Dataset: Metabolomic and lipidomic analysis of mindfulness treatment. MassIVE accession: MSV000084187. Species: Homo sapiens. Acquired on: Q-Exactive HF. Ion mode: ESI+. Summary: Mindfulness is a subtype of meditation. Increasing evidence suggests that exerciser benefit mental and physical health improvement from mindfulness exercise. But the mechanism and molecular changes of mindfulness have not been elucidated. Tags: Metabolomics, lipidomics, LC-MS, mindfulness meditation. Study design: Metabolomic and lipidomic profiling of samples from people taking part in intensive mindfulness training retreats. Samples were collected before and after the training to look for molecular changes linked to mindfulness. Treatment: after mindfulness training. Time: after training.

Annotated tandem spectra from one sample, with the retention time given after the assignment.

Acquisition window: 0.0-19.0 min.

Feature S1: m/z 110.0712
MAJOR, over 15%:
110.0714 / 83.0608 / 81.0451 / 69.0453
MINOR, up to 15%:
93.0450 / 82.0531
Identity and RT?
The ion is C5H8N3+. May be an in-source fragment. RT = 6.3 min.
Peaks:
  69.0453 C3H5N2+
  81.0451 C4H5N2+
  83.0608 C4H7N2+
  93.0450 C5H5N2+
  110.0714 C5H8N3+ (precursor)

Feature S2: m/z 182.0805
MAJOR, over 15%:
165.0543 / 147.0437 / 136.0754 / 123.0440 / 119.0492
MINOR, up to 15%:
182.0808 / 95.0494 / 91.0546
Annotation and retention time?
[M+H]+ of Tyrosine (C9H11NO3); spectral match. NC(Cc1ccc(O)cc1)C(=O)O. (Carboxylic acids and derivatives). RT = 6.9 min.
Peaks:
  91.0546 C7H7+
  95.0494 C6H7O+
  119.0492 C8H7O+
  123.0440 C7H7O2+
  136.0754 C8H10NO+
  147.0437 C9H7O2+
  165.0543 C9H9O3+
  182.0808 C9H12NO3+ (precursor)

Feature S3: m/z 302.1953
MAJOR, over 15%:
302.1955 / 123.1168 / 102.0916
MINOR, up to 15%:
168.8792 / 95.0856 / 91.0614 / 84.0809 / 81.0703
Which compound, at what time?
Likely formula C15H27NO5 ([M+H]+, ion C15H28NO5+). RT = 4.3 min.
Peaks:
  81.0703 C6H9+
  84.0809 C5H10N+
  102.0916 C5H12NO+
  123.1168 C9H15+
  302.1955 C15H28NO5+ (precursor)
Ranked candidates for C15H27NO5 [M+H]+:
  0.59 CC1(C)CC(OC(=O)CCC(=O)O)CC(C)(C)N1CCO
  0.05 CC1(C)CC(O)CC(C)(C)N1CCOC(=O)CCC(=O)O
  0.04 CCON1C(C)(C)CC(OC(=O)CCC(=O)O)CC1(C)C
  0.03 CC(O)N1C(C)(C)CC(OC(=O)CCC(=O)O)CC1(C)C
  0.29 none of these

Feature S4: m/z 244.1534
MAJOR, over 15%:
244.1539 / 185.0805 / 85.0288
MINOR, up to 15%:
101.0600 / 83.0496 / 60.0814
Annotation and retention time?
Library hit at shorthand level: CAR 5:1 | C12H22NO4 | [M]+. The chain is known only by its carbons and double bonds. Class: acylcarnitine. RT = 4.9 min.
Peaks:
  60.0814 C3H10N+
  83.0496 C5H7O+
  85.0288 C4H5O2+
  101.0600 C5H9O2+
  185.0805 C9H13O4+
  244.1539 C12H22NO4+ (precursor)

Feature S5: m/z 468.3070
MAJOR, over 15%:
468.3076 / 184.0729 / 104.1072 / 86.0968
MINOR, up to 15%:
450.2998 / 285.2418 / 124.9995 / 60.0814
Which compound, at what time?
LPC 14:0, C22H46NO7P, [M+H]+; lysophosphatidylcholine by its class-specific fragments. RT = 3.2 min.
Peaks:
  60.0814 C3H10N+
  86.0968 C5H12N+
  104.1072 C5H14NO+
  124.9995 C2H6O4P+
  184.0729 C5H15NO4P+
  450.2998 C22H45NO6P+
  468.3076 C22H47NO7P+ (precursor)

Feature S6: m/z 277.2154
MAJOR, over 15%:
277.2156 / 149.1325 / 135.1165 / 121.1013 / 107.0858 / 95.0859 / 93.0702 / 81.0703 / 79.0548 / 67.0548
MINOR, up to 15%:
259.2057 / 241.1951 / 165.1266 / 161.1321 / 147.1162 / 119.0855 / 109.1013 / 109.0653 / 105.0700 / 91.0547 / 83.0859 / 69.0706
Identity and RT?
The ion is C18H29O2+. RT = 4.6 min.
Peaks:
  67.0548 C5H7+
  69.0706 C5H9+
  79.0548 C6H7+
  81.0703 C6H9+
  83.0859 C6H11+
  91.0547 C7H7+
  93.0702 C7H9+
  95.0859 C7H11+
  105.0700 C8H9+
  107.0858 C8H11+
  109.0653 C7H9O+
  109.1013 C8H13+
  119.0855 C9H11+
  121.1013 C9H13+
  135.1165 C10H15+
  147.1162 C11H15+
  149.1325 C11H17+
  161.1321 C12H17+
  165.1266 C11H17O+
  241.1951 C18H25+
  259.2057 C18H27O+
  277.2156 C18H29O2+ (precursor)

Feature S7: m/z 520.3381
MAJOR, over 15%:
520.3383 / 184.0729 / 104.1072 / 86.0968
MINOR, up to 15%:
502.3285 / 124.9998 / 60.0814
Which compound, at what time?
Fragments are those of a lysophosphatidylcholine. Mass fits LPC 18:2, C26H50NO7P, as [M+H]+. The chain is known only by its carbons and double bonds. RT = 3.1 min.
Peaks:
  60.0814 C3H10N+
  86.0968 C5H12N+
  104.1072 C5H14NO+
  124.9998 C2H6O4P+
  184.0729 C5H15NO4P+
  502.3285 C26H49NO6P+
  520.3383 C26H51NO7P+ (precursor)

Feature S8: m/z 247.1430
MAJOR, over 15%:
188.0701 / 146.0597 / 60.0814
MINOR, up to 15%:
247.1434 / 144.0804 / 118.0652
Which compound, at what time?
Neutral formula C14H18N2O2 ([M+H]+); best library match Hypaphorine, SMILES C[N+](C)(C)C(Cc1c[nH]c2ccccc12)C(=O)[O-]. Class: Organic acids and derivatives / Carboxylic acids and derivatives. RT = 3.2 min.
Peaks:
  60.0814 C3H10N+ protonated trimethylamine
  118.0652 C8H8N+ from *c1c[nH]c2ccccc12
  144.0804 C10H10N+
  146.0597 C9H8NO+
  188.0701 C11H10NO2+
  247.1434 C14H19N2O2+ (precursor)

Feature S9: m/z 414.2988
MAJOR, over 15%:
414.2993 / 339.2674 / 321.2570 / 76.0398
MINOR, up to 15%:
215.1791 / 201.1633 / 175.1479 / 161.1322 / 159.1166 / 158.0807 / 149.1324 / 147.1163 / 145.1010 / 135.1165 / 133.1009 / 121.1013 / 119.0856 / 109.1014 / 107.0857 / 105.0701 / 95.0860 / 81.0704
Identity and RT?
The ion is C26H40NO3+. Class: Steroids and steroid derivatives. RT = 3.6 min.
Peaks:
  76.0398 C2H6NO2+
  81.0704 C6H9+
  95.0860 C7H11+
  105.0701 C8H9+
  107.0857 C8H11+
  109.1014 C8H13+
  119.0856 C9H11+
  121.1013 C9H13+
  133.1009 C10H13+
  135.1165 C10H15+
  145.1010 C11H13+
  147.1163 C11H15+
  149.1324 C11H17+
  158.0807 C7H12NO3+
  159.1166 C12H15+
  161.1322 C12H17+
  175.1479 C13H19+
  201.1633 C15H21+
  215.1791 C16H23+
  321.2570 C24H33+
  339.2674 C24H35O+
  414.2993 C26H40NO3+ (precursor)

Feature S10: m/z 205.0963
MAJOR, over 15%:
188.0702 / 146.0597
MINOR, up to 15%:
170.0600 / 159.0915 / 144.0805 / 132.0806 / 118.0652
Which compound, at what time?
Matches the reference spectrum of Tryptophan. Formula C11H12N2O2, ion [M+H]+, structure NC(Cc1c[nH]c2ccccc12)C(=O)O. Alternative with the same formula: O=C(O)CNCc1c[nH]c2ccccc12. Compound class: Organoheterocyclic compounds / Indoles and derivatives. RT = 5.4 min.
Peaks:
  118.0652 C8H8N+
  132.0806 C9H10N+
  144.0805 C10H10N+
  146.0597 C9H8NO+
  159.0915 C10H11N2+
  170.0600 C11H8NO+
  188.0702 C11H10NO2+

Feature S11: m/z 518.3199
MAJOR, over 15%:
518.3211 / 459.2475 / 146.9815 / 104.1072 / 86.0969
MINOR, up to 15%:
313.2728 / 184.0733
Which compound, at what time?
[M+Na]+ of LPC 16:0, C24H50NO7P; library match, given at the level the spectrum supports. Branching and the place of the chain on the backbone are not determined. Class: lysophosphatidylcholine. RT = 3.1 min.
Peaks:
  86.0969 C5H12N+
  104.1072 C5H14NO+
  146.9815 C2H5NaO4P+
  313.2728 C19H37O3+
  459.2475 C21H41NaO7P+
  518.3211 C24H50NNaO7P+ (precursor)

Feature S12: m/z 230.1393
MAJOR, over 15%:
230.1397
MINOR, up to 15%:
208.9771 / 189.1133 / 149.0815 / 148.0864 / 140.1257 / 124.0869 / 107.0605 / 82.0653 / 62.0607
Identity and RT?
The ion is C12H16N5+. Class: Diazines. RT = 3.5 min.
Peaks:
  82.0653 C5H8N+
  107.0605 C6H7N2+
  124.0869 C6H10N3+
  148.0864 C8H10N3+
  149.0815 C7H9N4+
  189.1133 C10H13N4+
  230.1397 C12H16N5+ (precursor)

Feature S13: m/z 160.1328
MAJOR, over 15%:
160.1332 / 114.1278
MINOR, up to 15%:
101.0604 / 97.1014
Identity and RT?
The ion is C8H18NO2+. Class: Carboxylic acids and derivatives. RT = 4.3 min.
Peaks:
  101.0604 C5H9O2+
  114.1278 C7H16N+
  160.1332 C8H18NO2+ (precursor)

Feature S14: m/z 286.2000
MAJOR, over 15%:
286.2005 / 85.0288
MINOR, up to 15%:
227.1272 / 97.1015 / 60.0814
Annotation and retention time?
The ion is C15H28NO4+. Class: Fatty Acyls. RT = 3.1 min.
Peaks:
  60.0814 C3H10N+
  85.0288 C4H5O2+
  97.1015 C7H13+
  227.1272 C12H19O4+
  286.2005 C15H28NO4+ (precursor)

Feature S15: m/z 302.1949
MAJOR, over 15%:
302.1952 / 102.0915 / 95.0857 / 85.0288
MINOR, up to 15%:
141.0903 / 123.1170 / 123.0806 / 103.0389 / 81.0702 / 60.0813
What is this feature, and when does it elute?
[M+H]+ of CAR 8:1;O, C15H27NO5 (rule-based lipid annotation). The places of the oxygens and of any double bond are not determined. RT = 6.1 min.
Peaks:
  60.0813 C3H10N+
  81.0702 C6H9+
  85.0288 C4H5O2+
  95.0857 C7H11+
  102.0915 C5H12NO+
  103.0389 C4H7O3+
  123.0806 C8H11O+
  123.1170 C9H15+
  141.0903 C8H13O2+
  302.1952 C15H28NO5+ (precursor)

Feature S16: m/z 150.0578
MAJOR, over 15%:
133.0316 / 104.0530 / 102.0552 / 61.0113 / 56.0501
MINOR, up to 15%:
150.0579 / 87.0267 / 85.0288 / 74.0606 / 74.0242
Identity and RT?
Methionine, C5H11NO2S, [M+H]+, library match (level 2). SMILES CSCCC(N)C(=O)O No standard was run, so an isomer is possible. Class: Organic acids and derivatives / Carboxylic acids and derivatives. RT = 6.1 min.
Peaks:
  56.0501 C3H6N+
  61.0113 C2H5S+
  74.0242 C2H4NO2+
  74.0606 C3H8NO+
  85.0288 C4H5O2+
  87.0267 C4H7S+
  102.0552 C4H8NO2+
  104.0530 C4H10NS+
  133.0316 C5H9O2S+
  150.0579 C5H12NO2S+ (precursor)

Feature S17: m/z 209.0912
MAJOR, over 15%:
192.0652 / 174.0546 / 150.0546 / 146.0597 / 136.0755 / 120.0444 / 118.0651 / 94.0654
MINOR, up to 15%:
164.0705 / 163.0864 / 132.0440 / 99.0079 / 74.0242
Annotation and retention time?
[M+H]+ of Kynurenine (C10H12N2O3); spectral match. Nc1ccccc1C(=O)CC(N)C(=O)O No standard was run, so an isomer is possible. (Organic oxygen compounds / Organooxygen compounds). RT = 5.4 min.
Peaks:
  74.0242 C2H4NO2+
  94.0654 C6H8N+ from *c1ccccc1N
  99.0079 C4H3O3+
  118.0651 C8H8N+
  120.0444 C7H6NO+ from *C(=O)c1ccccc1N
  132.0440 C8H6NO+
  136.0755 C8H10NO+ from *CC(=O)c1ccccc1N
  146.0597 C9H8NO+
  150.0546 C8H8NO2+
  163.0864 C9H11N2O+
  164.0705 C9H10NO2+
  174.0546 C10H8NO2+
  192.0652 C10H10NO3+

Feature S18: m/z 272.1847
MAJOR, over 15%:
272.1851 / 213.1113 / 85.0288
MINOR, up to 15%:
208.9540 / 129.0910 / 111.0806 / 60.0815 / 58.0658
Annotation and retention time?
Fragments are those of a acylcarnitine. Mass fits CAR 7:1, C14H25NO4, as [M+H]+. The chain is known only by its carbons and double bonds. RT = 3.7 min.
Peaks:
  58.0658 C3H8N+
  85.0288 C4H5O2+
  111.0806 C7H11O+
  129.0910 C7H13O2+
  213.1113 C11H17O4+
  272.1851 C14H26NO4+ (precursor)

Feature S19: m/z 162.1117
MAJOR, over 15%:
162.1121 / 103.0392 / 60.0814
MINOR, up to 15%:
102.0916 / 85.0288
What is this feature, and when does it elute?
The ion is C7H16NO3+. RT = 8.5 min.
Peaks:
  60.0814 C3H10N+
  85.0288 C4H5O2+
  102.0916 C5H12NO+
  103.0392 C4H7O3+
  162.1121 C7H16NO3+ (precursor)

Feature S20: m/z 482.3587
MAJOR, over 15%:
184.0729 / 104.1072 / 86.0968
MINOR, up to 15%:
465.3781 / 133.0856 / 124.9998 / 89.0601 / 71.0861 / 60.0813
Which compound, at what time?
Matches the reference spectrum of LPC O-16:0: C24H52NO6P, ion [M+H]+. The spectrum gives chain length, not branching or attachment site. Class: ether lysophosphatidylcholine. RT = 3.3 min.
Peaks:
  60.0813 C3H10N+
  71.0861 C5H11+
  86.0968 C5H12N+
  104.1072 C5H14NO+
  124.9998 C2H6O4P+
  184.0729 C5H15NO4P+

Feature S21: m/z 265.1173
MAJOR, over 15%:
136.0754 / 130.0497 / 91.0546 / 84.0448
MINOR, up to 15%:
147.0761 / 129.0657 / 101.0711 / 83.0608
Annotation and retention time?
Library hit: Phenylacetylglutamine; C13H16N2O4; [M+H]+; N=C(O)CCC(N=C(O)Cc1ccccc1)C(=O)O. Regioisomers cannot be ruled out by MS2. Class: Organic acids and derivatives > Carboxylic acids and derivatives. RT = 4.7 min.
Peaks:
  83.0608 C4H7N2+
  84.0448 C4H6NO+
  91.0546 C7H7+ benzyl/tropylium
  101.0711 C4H9N2O+
  129.0657 C5H9N2O2+
  130.0497 C5H8NO3+ from *C(CCC(=N)O)C(=O)O
  136.0754 C8H10NO+ from *N=C(O)Cc1ccccc1
  147.0761 C5H11N2O3+
